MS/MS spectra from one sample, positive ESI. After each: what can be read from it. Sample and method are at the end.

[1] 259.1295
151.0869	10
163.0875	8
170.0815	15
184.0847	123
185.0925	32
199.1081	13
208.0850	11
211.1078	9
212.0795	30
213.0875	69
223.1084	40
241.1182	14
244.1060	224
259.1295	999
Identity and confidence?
Likely formula C11H18N2O5 ([M+H]+, ion C11H19N2O5+). Estimated probability 1.00. RT 59 s.
Ranked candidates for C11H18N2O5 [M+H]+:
  aplysiapalythine C, CN=C1CC(O)(CO)CC(NCC(=O)O)=C1OC: 29%
  COC1=C(NC=C(O)CO)CC(O)(CO)CC1=N (in silico): 6%
  other: 65%
Peaks:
  m/z 259.1295 C11H19N2O5+ (precursor)
  m/z 244.1060 C10H16N2O5+•
  m/z 241.1182 C11H17N2O4+ loss of H2O
  m/z 223.1084 C11H15N2O3+ loss of 2 H2O
  m/z 213.0875 C9H13N2O4+ loss of C2H6O
  m/z 212.0795 C9H12N2O4+•
  m/z 199.1081 C9H15N2O3+ loss of C2H4O2
  m/z 185.0925 C8H13N2O3+ loss of C3H6O2
  m/z 184.0847 C8H12N2O3+•
  m/z 170.0815 C8H12NO3+ loss of C3H7NO2
  m/z 151.0869 C8H11N2O+ loss of C3H8O4

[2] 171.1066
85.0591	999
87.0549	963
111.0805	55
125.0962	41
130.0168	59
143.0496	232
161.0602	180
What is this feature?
Not annotated. RT 50 s.

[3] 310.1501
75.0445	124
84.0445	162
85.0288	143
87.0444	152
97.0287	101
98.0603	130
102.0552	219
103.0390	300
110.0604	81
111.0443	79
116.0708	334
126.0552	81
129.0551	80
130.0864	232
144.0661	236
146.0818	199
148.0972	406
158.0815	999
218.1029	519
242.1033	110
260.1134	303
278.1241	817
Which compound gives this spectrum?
Ion formula C12H24NO8+; adduct and structure open. Estimated probability 0.97. RT 55 s.
Peaks:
  m/z 278.1241 C11H20NO7+ loss of CH4O
  m/z 260.1134 C11H18NO6+ loss of CH6O2
  m/z 242.1033 C11H16NO5+ loss of CH8O3
  m/z 218.1029 C9H16NO5+ loss of C3H8O3
  m/z 158.0815 C7H12NO3+ loss of C5H12O5
  m/z 148.0972 C6H14NO3+ loss of C6H10O5
  m/z 146.0818 C6H12NO3+ loss of C6H12O5
  m/z 144.0661 C6H10NO3+ loss of C6H14O5
  m/z 130.0864 C6H12NO2+ loss of C6H12O6
  m/z 129.0551 C6H9O3+ loss of C6H15NO5
  m/z 126.0552 C6H8NO2+ loss of C6H16O6
  m/z 116.0708 C5H10NO2+ loss of C7H14O6
  m/z 111.0443 C6H7O2+ loss of C6H17NO6
  m/z 110.0604 C6H8NO+
  m/z 103.0390 C4H7O3+
  m/z 102.0552 C4H8NO2+
  m/z 98.0603 C5H8NO+
  m/z 97.0287 C5H5O2+
  m/z 87.0444 C4H7O2+
  m/z 85.0288 C4H5O2+
  m/z 84.0445 C4H6NO+
  m/z 75.0445 C3H7O2+

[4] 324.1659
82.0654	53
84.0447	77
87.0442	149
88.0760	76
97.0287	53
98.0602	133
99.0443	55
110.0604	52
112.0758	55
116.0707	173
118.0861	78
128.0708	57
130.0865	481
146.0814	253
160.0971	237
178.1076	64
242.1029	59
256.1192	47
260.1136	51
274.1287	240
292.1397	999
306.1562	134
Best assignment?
Ion formula C13H26NO8+; adduct and structure open. Likely class: Organooxygen compounds. Estimated probability 1.00. RT 55 s.
Peaks:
  m/z 306.1562 C13H24NO7+ loss of H2O
  m/z 292.1397 C12H22NO7+ loss of CH4O
  m/z 274.1287 C12H20NO6+ loss of CH6O2
  m/z 260.1136 C11H18NO6+ loss of C2H8O2
  m/z 256.1192 C12H18NO5+ loss of CH8O3
  m/z 242.1029 C11H16NO5+ loss of C2H10O3
  m/z 178.1076 C7H16NO4+ loss of C6H10O4
  m/z 160.0971 C7H14NO3+ loss of C6H12O5
  m/z 146.0814 C6H12NO3+ loss of C7H14O5
  m/z 130.0865 C6H12NO2+ loss of C7H14O6
  m/z 128.0708 C6H10NO2+ loss of C7H16O6
  m/z 118.0861 C5H12NO2+
  m/z 116.0707 C5H10NO2+
  m/z 112.0758 C6H10NO+
  m/z 110.0604 C6H8NO+
  m/z 99.0443 C5H7O2+
  m/z 98.0602 C5H8NO+
  m/z 97.0287 C5H5O2+
  m/z 88.0760 C4H10NO+
  m/z 87.0442 C4H7O2+
  m/z 84.0447 C4H6NO+
  m/z 82.0654 C5H8N+

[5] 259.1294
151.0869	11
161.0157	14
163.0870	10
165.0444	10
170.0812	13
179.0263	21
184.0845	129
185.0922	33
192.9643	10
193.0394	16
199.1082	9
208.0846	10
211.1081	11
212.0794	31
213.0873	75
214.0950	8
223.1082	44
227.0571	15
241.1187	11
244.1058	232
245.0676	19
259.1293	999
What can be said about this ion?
Likely formula C11H18N2O5 ([M+H]+, ion C11H19N2O5+). Estimated probability 0.99. RT 47 s.
Ranked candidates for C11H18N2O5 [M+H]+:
  aplysiapalythine C, CN=C1CC(O)(CO)CC(NCC(=O)O)=C1OC: 29%
  COC1=C(NC=C(O)CO)CC(O)(CO)CC1=N (in silico): 6%
  other: 65%
Peaks:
  m/z 259.1293 C11H19N2O5+ (precursor)
  m/z 244.1058 C10H16N2O5+•
  m/z 241.1187 C11H17N2O4+ loss of H2O
  m/z 223.1082 C11H15N2O3+ loss of 2 H2O
  m/z 213.0873 C9H13N2O4+ loss of C2H6O
  m/z 212.0794 C9H12N2O4+•
  m/z 211.1081 C10H15N2O3+ loss of CH4O2
  m/z 185.0922 C8H13N2O3+ loss of C3H6O2
  m/z 184.0845 C8H12N2O3+•
  m/z 170.0812 C8H12NO3+ loss of C3H7NO2
  m/z 163.0870 C9H11N2O+ loss of C2H8O4
  m/z 151.0869 C8H11N2O+ loss of C3H8O4

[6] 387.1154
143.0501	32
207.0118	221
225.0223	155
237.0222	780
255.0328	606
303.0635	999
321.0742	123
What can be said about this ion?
No confident match or formula. RT 46 s.

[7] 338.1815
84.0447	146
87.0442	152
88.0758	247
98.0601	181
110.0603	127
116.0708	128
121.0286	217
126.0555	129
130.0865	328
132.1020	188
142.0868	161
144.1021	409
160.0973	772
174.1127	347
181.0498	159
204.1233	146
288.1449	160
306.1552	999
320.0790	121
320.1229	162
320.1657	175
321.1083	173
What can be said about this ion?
Likely formula C14H27NO8 ([M+H]+, ion C14H28NO8+). Estimated probability 0.97. RT 58 s.
Peaks:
  m/z 306.1552 C13H24NO7+ loss of CH4O
  m/z 288.1449 C13H22NO6+ loss of CH6O2
  m/z 204.1233 C9H18NO4+ loss of C5H10O4
  m/z 181.0498 C9H9O4+ loss of C5H19NO4
  m/z 174.1127 C8H16NO3+ loss of C6H12O5
  m/z 160.0973 C7H14NO3+ loss of C7H14O5
  m/z 144.1021 C7H14NO2+ loss of C7H14O6
  m/z 142.0868 C7H12NO2+ loss of C7H16O6
  m/z 132.1020 C6H14NO2+
  m/z 130.0865 C6H12NO2+
  m/z 126.0555 C6H8NO2+
  m/z 121.0286 C7H5O2+
  m/z 116.0708 C5H10NO2+
  m/z 110.0603 C6H8NO+
  m/z 98.0601 C5H8NO+
  m/z 88.0758 C4H10NO+
  m/z 87.0442 C4H7O2+
  m/z 84.0447 C4H6NO+

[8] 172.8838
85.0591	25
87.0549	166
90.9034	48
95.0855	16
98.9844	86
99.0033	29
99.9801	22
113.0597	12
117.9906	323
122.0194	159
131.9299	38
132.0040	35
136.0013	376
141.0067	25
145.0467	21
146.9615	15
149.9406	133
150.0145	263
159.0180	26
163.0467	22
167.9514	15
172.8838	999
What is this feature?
Unknown. RT 45 s.

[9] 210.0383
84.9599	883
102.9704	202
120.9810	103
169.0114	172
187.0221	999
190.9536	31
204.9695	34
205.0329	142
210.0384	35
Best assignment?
Unknown. RT 49 s.

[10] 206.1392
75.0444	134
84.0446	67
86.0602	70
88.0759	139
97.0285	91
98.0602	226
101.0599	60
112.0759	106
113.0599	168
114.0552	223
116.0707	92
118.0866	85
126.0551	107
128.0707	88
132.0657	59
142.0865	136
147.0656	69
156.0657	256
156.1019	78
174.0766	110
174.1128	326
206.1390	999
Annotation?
Ion formula C9H20NO4+; adduct and structure open. Estimated probability 0.91. RT 57 s.
Peaks:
  m/z 206.1390 C9H20NO4+ (precursor)
  m/z 174.1128 C8H16NO3+ loss of CH4O
  m/z 156.1019 C8H14NO2+ loss of CH6O2
  m/z 147.0656 C6H11O4+ loss of C3H9N
  m/z 142.0865 C7H12NO2+ loss of C2H8O2
  m/z 132.0657 C5H10NO3+ loss of C4H10O
  m/z 128.0707 C6H10NO2+ loss of C3H10O2
  m/z 126.0551 C6H8NO2+ loss of C3H12O2
  m/z 118.0866 C5H12NO2+ loss of C4H8O2
  m/z 116.0707 C5H10NO2+ loss of C4H10O2
  m/z 113.0599 C6H9O2+ loss of C3H11NO2
  m/z 112.0759 C6H10NO+ loss of C3H10O3
  m/z 101.0599 C5H9O2+ loss of C4H11NO2
  m/z 98.0602 C5H8NO+ loss of C4H12O3
  m/z 97.0285 C5H5O2+ loss of C4H15NO2
  m/z 88.0759 C4H10NO+ loss of C5H10O3
  m/z 86.0602 C4H8NO+ loss of C5H12O3
  m/z 84.0446 C4H6NO+ loss of C5H14O3
  m/z 75.0444 C3H7O2+ loss of C6H13NO2

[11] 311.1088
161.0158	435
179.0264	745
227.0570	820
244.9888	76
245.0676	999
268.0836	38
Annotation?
Not annotated. RT 47 s.

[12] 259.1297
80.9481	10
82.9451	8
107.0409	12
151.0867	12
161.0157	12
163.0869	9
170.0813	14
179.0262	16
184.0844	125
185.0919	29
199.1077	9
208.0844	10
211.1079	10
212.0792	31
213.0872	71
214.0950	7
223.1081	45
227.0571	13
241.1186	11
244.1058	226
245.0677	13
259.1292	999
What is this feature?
Likely formula C11H18N2O5 ([M+H]+, ion C11H19N2O5+). Estimated probability 0.99. RT 41 s.
Ranked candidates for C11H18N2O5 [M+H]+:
  aplysiapalythine C, CN=C1CC(O)(CO)CC(NCC(=O)O)=C1OC: 29%
  COC1=C(NC=C(O)CO)CC(O)(CO)CC1=N (in silico): 6%
  other: 65%
Peaks:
  m/z 259.1292 C11H19N2O5+ (precursor)
  m/z 244.1058 C10H16N2O5+•
  m/z 241.1186 C11H17N2O4+ loss of H2O
  m/z 223.1081 C11H15N2O3+ loss of 2 H2O
  m/z 213.0872 C9H13N2O4+ loss of C2H6O
  m/z 212.0792 C9H12N2O4+•
  m/z 211.1079 C10H15N2O3+ loss of CH4O2
  m/z 199.1077 C9H15N2O3+ loss of C2H4O2
  m/z 185.0919 C8H13N2O3+ loss of C3H6O2
  m/z 184.0844 C8H12N2O3+•
  m/z 170.0813 C8H12NO3+ loss of C3H7NO2
  m/z 163.0869 C9H11N2O+ loss of C2H8O4
  m/z 151.0867 C8H11N2O+ loss of C3H8O4

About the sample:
Source given for the study: environmental samples
Mass spectrometer: Q Exactive
Preparation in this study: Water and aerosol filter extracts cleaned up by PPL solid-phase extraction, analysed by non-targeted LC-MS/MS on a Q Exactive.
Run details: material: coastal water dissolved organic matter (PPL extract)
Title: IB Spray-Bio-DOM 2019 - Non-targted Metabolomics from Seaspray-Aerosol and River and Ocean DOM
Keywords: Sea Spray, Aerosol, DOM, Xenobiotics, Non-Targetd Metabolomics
